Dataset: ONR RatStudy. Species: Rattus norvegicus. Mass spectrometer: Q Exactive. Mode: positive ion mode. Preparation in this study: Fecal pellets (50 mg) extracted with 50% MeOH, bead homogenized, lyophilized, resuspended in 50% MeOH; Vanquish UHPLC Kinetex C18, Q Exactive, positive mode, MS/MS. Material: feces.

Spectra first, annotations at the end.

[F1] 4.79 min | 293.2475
(95.086 1000)[C7H11+] (81.070 972)[C6H9+] (67.055 753)[C5H7+] (109.101 529)[C8H13+] (123.117 254)[C9H15+] (93.070 229)[C7H9+]
(151.112 205)[C10H15O+] (69.070 192)[C5H9+] (149.096 183)[C10H13O+] (293.248 180)[C19H33O2+ (precursor)] (107.086 177)[C8H11+] (121.101 177)[C9H13+]
(137.133 170)[C10H17+] (168.102 169) (275.201 165) (83.086 149)[C6H11+] (135.117 148)[C10H15+] (173.133 143)
(145.101 119)[C11H13+] (119.086 119)[C9H11+] (131.086 114)[C10H11+] (159.117 113)[C12H15+]
[F2] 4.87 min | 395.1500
(107.049 1000)[C7H7O+] (195.065 890)[C10H11O4+] (301.107 844)[C17H17O5+ (loss of C6H6O)] (153.055 486)[C8H9O3+] (289.107 388)[C16H17O5+] (183.065 209)[C9H11O4+]
(96.045 182) (302.110 174) (81.070 167)[C6H9+] (95.086 159)[C7H11+] (196.069 119) (207.066 109)[C11H11O4+]
(177.055 108)[C10H9O3+] (109.101 106)[C8H13+] (121.101 105)[C9H13+] (119.086 104)[C9H11+] (108.053 97) (83.086 95)[C6H11+]
(107.086 90)[C8H11+] (67.055 89)[C5H7+] (69.070 87)[C5H9+] (133.102 85)[C10H13+]
[F3] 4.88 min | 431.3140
(431.316 1000)[C27H43O4+ (precursor)] (119.086 820)[C9H11+] (107.086 701)[C8H11+] (95.086 633)[C7H11+] (109.101 594)[C8H13+] (395.293 573)[C27H39O2+ (loss of 2 H2O)]
(413.302 526) (121.101 479)[C9H13+] (189.091 474) (81.070 449)[C6H9+] (135.117 439)[C10H15+] (235.169 437)
(133.101 428)[C10H13+] (147.117 408)[C11H15+] (135.081 370)[C9H11O+] (283.242 296) (161.097 278)[C11H13O+] (93.070 270)[C7H9+]
(149.096 252)[C10H13O+] (159.117 252)[C12H15+] (161.133 242)[C12H17+] (123.117 240)[C9H15+]
[F4] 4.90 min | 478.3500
(149.096 1000)[C10H13O+] (95.086 600)[C7H11+] (109.101 539)[C8H13+] (165.091 513)[C10H13O2+] (81.070 467)[C6H9+] (107.086 446)[C8H11+]
(425.304 375)[C28H41O3+ (loss of 2 H2O + NH3)] (69.070 374)[C5H9+] (121.101 325)[C9H13+] (123.117 288)[C9H15+] (133.101 280)[C10H13+] (159.117 273)[C12H15+]
(189.127 267)[C13H17O+] (93.070 266)[C7H9+] (147.117 258)[C11H15+] (135.117 256)[C10H15+] (85.065 231)[C5H9O+] (407.295 231)[C28H39O2+ (loss of H9NO3)]
(119.086 224)[C9H11+] (83.086 207)[C6H11+] (149.133 201)[C11H17+] (441.337 201)
[F5] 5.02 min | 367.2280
(173.096 1000)[C12H13O+] (367.228 613)[C24H31O3+ (precursor)] (121.101 208)[C9H13+] (171.080 186)[C12H11O+] (225.127 166)[C16H17O+] (81.070 163)[C6H9+]
(95.086 153)[C7H11+] (199.111 137)[C14H15O+] (211.112 126)[C15H15O+] (147.118 110)[C11H15+] (349.220 109) (174.100 108)
(109.101 104)[C8H13+] (105.070 101)[C8H9+] (107.086 99)[C8H11+] (163.112 96)[C11H15O+] (133.102 91)[C10H13+] (309.182 88)
(237.128 88)[C17H17O+] (239.143 88)[C17H19O+] (331.204 87)[C24H27O+ (loss of 2 H2O)] (93.070 83)[C7H9+]
[F6] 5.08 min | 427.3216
(149.096 1000)[C10H13O+] (409.311 333)[C28H41O2+ (loss of H2O)] (95.086 271)[C7H11+] (109.101 262)[C8H13+] (81.070 232)[C6H9+] (107.086 164)[C8H11+]
(121.101 158)[C9H13+] (410.314 144) (145.102 141)[C11H13+] (329.248 139)[C22H33O2+ (loss of C6H10O)] (159.117 129)[C12H15+] (135.117 126)[C10H15+]
(69.070 126)[C5H9+] (150.100 122) (161.133 120)[C12H17+] (173.133 116)[C13H17+] (119.086 114)[C9H11+] (133.101 110)[C10H13+]
(93.070 109)[C7H9+] (189.128 100)[C13H17O+] (123.117 99)[C9H15+] (253.195 93)[C19H25+]
[F7] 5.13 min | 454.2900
(313.274 1000)[C19H37O3+] (109.101 397)[C8H13+] (95.086 336)[C7H11+] (81.070 307)[C6H9+] (107.086 253)[C8H11+] (62.061 249)[C2H8NO+]
(314.277 233) (121.101 219)[C9H13+] (149.097 210) (69.070 194)[C5H9+] (123.117 186)[C9H15+] (119.086 176)[C9H11+]
(93.070 164)[C7H9+] (57.070 162)[C4H9+] (135.117 156)[C10H15+] (147.117 154)[C11H15+] (159.117 154)[C12H15+] (133.101 140)[C10H13+]
(173.133 130)[C13H17+] (145.102 125)[C11H13+] (161.133 116)[C12H17+] (97.101 115)[C7H13+]
[F8] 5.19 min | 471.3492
(109.101 1000)[C8H13+] (107.086 866)[C8H11+] (95.086 838)[C7H11+] (81.070 788)[C6H9+] (121.101 650)[C9H13+] (453.293 512)
(155.011 456) (69.070 452)[C5H9+] (135.117 440)[C10H15+] (133.101 426)[C10H13+] (93.070 418)[C7H9+] (147.117 418)[C11H15+]
(119.086 406)[C9H11+] (161.133 393)[C12H17+] (159.117 390)[C12H15+] (141.073 377) (159.084 369) (105.070 368)[C8H9+]
(149.096 361)[C10H13O+] (145.101 354)[C11H13+] (123.117 348)[C9H15+] (471.349 336)[C30H47O4+ (precursor)]
[F9] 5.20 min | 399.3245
(399.325 1000)[C22H43N2O4+ (precursor)] (95.086 638)[C7H11+] (109.101 569)[C8H13+] (81.070 543)[C6H9+] (287.200 533) (147.117 447)[C11H15+]
(107.086 400)[C8H11+] (135.117 397)[C10H15+] (357.204 385) (149.133 366)[C11H17+] (161.133 358)[C12H17+] (121.101 341)[C9H13+]
(84.081 338)[C5H10N+] (381.314 320) (133.101 295)[C10H13+] (93.070 282)[C7H9+] (159.117 248)[C12H15+] (257.227 247)[C19H29+]
(119.086 247)[C9H11+] (189.164 245)[C14H21+] (175.148 233)[C13H19+] (69.070 221)[C5H9+]
[F10] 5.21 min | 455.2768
(155.011 1000)[C3H8O5P+] (98.984 407)[H4O4P+] (229.047 151)[C6H14O7P+] (173.021 151)[C3H10O6P+] (69.070 77)[C5H9+] (97.101 77)[C7H13+]
(83.086 76)[C6H11+] (95.086 57)[C7H11+] (109.101 53)[C8H13+] (57.034 52)[C3H5O+] (81.070 51)[C6H9+] (57.070 51)[C4H9+]
(71.086 49)[C5H11+] (111.117 42)[C8H15+]
[F11] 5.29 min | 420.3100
(371.259 1000)[C24H35O3+ (loss of CH7NO)] (325.253 708)[C23H33O+ (loss of C2H9NO3)] (147.117 551)[C11H15+] (403.285 533)[C25H39O4+ (loss of NH3)] (151.076 486)[C9H11O2+] (109.101 415)[C8H13+]
(95.086 405)[C7H11+] (81.070 384)[C6H9+] (107.086 343)[C8H11+] (372.262 289) (69.070 282)[C5H9+] (145.101 282)[C11H13+]
(353.248 276)[C24H33O2+ (loss of CH9NO2)] (121.101 270)[C9H13+] (146.982 263) (71.086 256)[C5H11+] (135.117 243)[C10H15+] (133.101 230)[C10H13+]
(119.086 222)[C9H11+] (159.117 216)[C12H15+] (93.070 215)[C7H9+] (123.117 214)[C9H15+]
[F12] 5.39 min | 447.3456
(149.096 1000)[C10H13O+] (429.337 298)[C28H45O3+ (loss of H2O)] (150.100 123) (95.086 118)[C7H11+] (81.070 117)[C6H9+] (411.325 107)[C28H43O2+ (loss of 2 H2O)]
(57.070 107)[C4H9+] (109.101 105)[C8H13+] (89.060 104) (121.101 101)[C9H13+] (71.086 101)[C5H11+] (69.070 97)[C5H9+]
(393.316 92)[C28H41O+ (loss of 3 H2O)] (430.340 90) (107.086 86)[C8H11+] (235.169 81)[C15H23O2+] (83.086 75)[C6H11+] (133.086 71)
(93.070 65)[C7H9+] (133.101 58)[C10H13+] (149.132 54)[C11H17+] (199.148 53)[C15H19+]
[F13] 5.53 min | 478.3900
(165.091 1000)[C10H13O2+] (415.318 686) (95.086 659)[C7H11+] (437.302 616) (81.070 593)[C6H9+] (109.101 572)[C8H13+]
(425.341 530)[C29H45O2+ (loss of 2 H2O + NH3)] (69.070 395)[C5H9+] (121.101 380)[C9H13+] (123.117 373)[C9H15+] (151.076 314)[C9H11O2+] (149.096 312)[C10H13O+]
(397.304 303) (107.086 302)[C8H11+] (147.117 265)[C11H15+] (135.117 241)[C10H15+] (57.071 235)[C4H9+] (133.101 226)[C10H13+]
(317.246 220) (119.086 208)[C9H11+] (187.148 203)[C14H19+] (93.070 203)[C7H9+]
[F14] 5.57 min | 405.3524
(405.349 1000)[C30H45+ (precursor)] (95.086 693)[C7H11+] (81.070 631)[C6H9+] (109.101 612)[C8H13+] (107.085 496)[C8H11+] (123.117 392)[C9H15+]
(121.101 379)[C9H13+] (119.086 351)[C9H11+] (135.117 347)[C10H15+] (147.117 324)[C11H15+] (159.117 320)[C12H15+] (173.133 301)[C13H17+]
(69.070 296)[C5H9+] (175.148 250)[C13H19+] (161.132 250)[C12H17+] (133.101 248)[C10H13+] (93.070 247)[C7H9+] (149.133 241)[C11H17+]
(145.101 236)[C11H13+] (187.149 208)[C14H19+] (185.133 198)[C14H17+] (201.164 182)[C15H21+]
[F15] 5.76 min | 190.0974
(190.097 1000)[C10H12N3O+ (precursor)] (107.060 421)[C6H7N2+ (loss of C4H5NO)] (125.071 372)[C6H9N2O+ (loss of C4H3N)] (130.025 253) (84.045 187)[C4H6NO+] (148.087 161)[C8H10N3+ (loss of C2H2O)]
(104.046 122) (87.019 96) (150.055 76) (149.082 75) (66.034 74)[C4H4N+] (147.051 63)
(149.071 60)[C8H9N2O+ (loss of C2H3N)] (150.066 60)[C7H8N3O+ (loss of C3H4)] (108.055 38)[C5H6N3+ (loss of C5H6O)] (73.029 35) (173.082 32) (135.116 19)
(103.050 18) (118.086 18) (121.965 17)
[F16] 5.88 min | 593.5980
(310.309 1000)[C20H40NO+] (309.326 323)[C20H41N2+] (311.313 209) (327.337 206)[C20H43N2O+] (593.599 50)[C38H77N2O2+ (precursor)] (328.340 46)
[F17] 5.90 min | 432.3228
(148.076 1000)[C9H10NO+] (119.086 498)[C9H11+] (165.102 452)[C9H13N2O+] (177.091 309)[C11H13O2+] (309.326 250) (432.321 237)[C25H42N3O3+ (precursor)]
(414.312 218)[C25H40N3O2+ (loss of H2O)] (135.080 177)[C9H11O+] (95.086 148)[C7H11+] (147.092 143)[C9H11N2+] (137.060 135)[C8H9O2+] (149.079 73)
(89.060 65) (57.070 65)[C4H9+] (105.033 64)[C7H5O+] (107.086 60)[C8H11+] (415.317 59) (138.068 58)
(81.070 57)[C6H9+] (69.070 56)[C5H9+] (163.075 48)[C10H11O2+] (93.070 45)[C7H9+]
[F18] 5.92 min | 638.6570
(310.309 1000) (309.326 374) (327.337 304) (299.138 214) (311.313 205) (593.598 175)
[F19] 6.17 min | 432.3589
(151.076 1000)[C9H11O2+] (414.350 822)[C26H44N3O+ (loss of H2O)] (119.086 445)[C9H11+] (191.107 258)[C12H15O2+] (415.353 199) (135.080 184)[C9H11O+]
(150.068 152)[C9H10O2+•] (152.080 142) (165.091 126)[C10H13O2+] (177.091 115)[C11H13O2+] (71.086 98)[C5H11+] (57.070 69)[C4H9+]
(205.123 55)[C13H17O2+] (432.361 55)[C26H46N3O2+ (precursor)] (83.086 53)[C6H11+] (69.070 48)[C5H9+] (85.101 46)[C6H13+] (149.023 45)
[F20] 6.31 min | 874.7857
(95.086 1000)[C7H11+] (81.070 960)[C6H9+] (109.101 552)[C8H13+] (57.070 541)[C4H9+] (601.521 524)[C39H69O4+] (67.055 523)[C5H7+]
(83.086 446)[C6H11+] (577.520 424)[C37H69O4+] (575.505 418)[C37H67O4+] (69.070 385)[C5H9+] (71.086 377)[C5H11+] (97.101 297)[C7H13+]
(121.101 295)[C9H13+] (93.070 286)[C7H9+] (85.101 271)[C6H13+] (123.117 241)[C9H15+] (55.055 201)[C4H7+] (135.117 189)[C10H15+]
(79.054 179)[C6H7+] (602.523 175) (107.086 172)[C8H11+] (578.519 130)

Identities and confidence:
F1 (293.2475): Composition C19H33O2+; not identified further.
F2 (395.1500): C23H23O6+; most likely C23H22O6 as [M+H]+. No structure assigned.
Structure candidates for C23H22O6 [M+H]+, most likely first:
  COc1cc(O)c(Cc2ccccc2O)c(O)c1C(=O)CCc1ccc(O)cc1 (47%)
  something else (53%)
F3 (431.3140): Level 3: related to the [M+H-H2O]+ ion of ChenoDeoxyCholic acid, CC(CCC(=O)O)C1CCC2C3C(O)CC4CC(O)CCC4(C)C3CCC12C, with +C3H4O (+56.0262 Da). 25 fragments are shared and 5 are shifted. Ion formula C27H43O4+. Treat the relationship as a lead only.
F4 (478.3500): C28H48NO5+; most likely C28H44O5 as [M+NH4]+. No structure assigned. Estimated probability 0.73.
F5 (367.2280): Composition C24H31O3+; not identified further. Estimated probability 1.00.
F6 (427.3216): Composition C28H43O3+; not identified further.
F7 (454.2900): [M+H]+ of C21H44NO7P. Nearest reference: LPE 16:0; the fit is partial.
F8 (471.3492): Composition C30H47O4+; not identified further. Estimated probability 1.00.
Structure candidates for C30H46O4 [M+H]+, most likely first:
  enoxolone, CC1(C(=O)O)CCC2(C)CCC3(C)C(=CC(=O)C4C5(C)CCC(O)C(C)(C)C5CCC43C)C2C1 (19%)
  something else (81%)
F9 (399.3245): Ion C22H43N2O4+; neutral C22H42N2O4, RDBE 3; structure open.
F10 (455.2768): Composition C21H44O8P+; not identified further.
F11 (420.3100): Composition C25H42NO4+; not identified further. Likely class: Steroids and steroid derivatives.
F12 (447.3456): Composition C28H47O4+; not identified further.
F13 (478.3900): C29H52NO4+; most likely C29H48O4 as [M+NH4]+. No structure assigned. Likely class: Prenol lipids.
Structure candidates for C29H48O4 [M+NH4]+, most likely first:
  13'-carboxy-alpha-tocopherol, Cc1c(C)c2c(c(C)c1O)CCC(C)(CCCC(C)CCCC(C)CCCC(C)C(=O)O)O2 (48%)
  something else (52%)
F14 (405.3524): Composition C30H45+; not identified further.
Structure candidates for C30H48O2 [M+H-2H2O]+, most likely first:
  Ganodermadiol, CC(=CCCC(C)C1CCC2(C)C3=CCC4C(C)(CCC(O)C4(C)C)C3=CCC12C)CO (11%)
  something else (89%)
F15 (190.0974): C10H12N3O+; most likely C10H11N3O as [M+H]+. No structure assigned. Estimated probability 0.91.
Structure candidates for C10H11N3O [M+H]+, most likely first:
  Cc1cc(C)n2c(=O)cc(C)nc2n1 (in silico) (22%)
  something else (78%)
F16 (593.5980): Composition C38H77N2O2+; not identified further. Estimated probability 1.00.
F17 (432.3228): Ion C25H42N3O3+; neutral C25H41N3O3, RDBE 7; structure open.
F18 (638.6570): Unknown.
F19 (432.3589): Best formula C26H45N3O2 as [M+H]+; not identified further.
F20 (874.7857): triacylglycerol; TG 52:3; C55H100O6; [M+NH4]+.
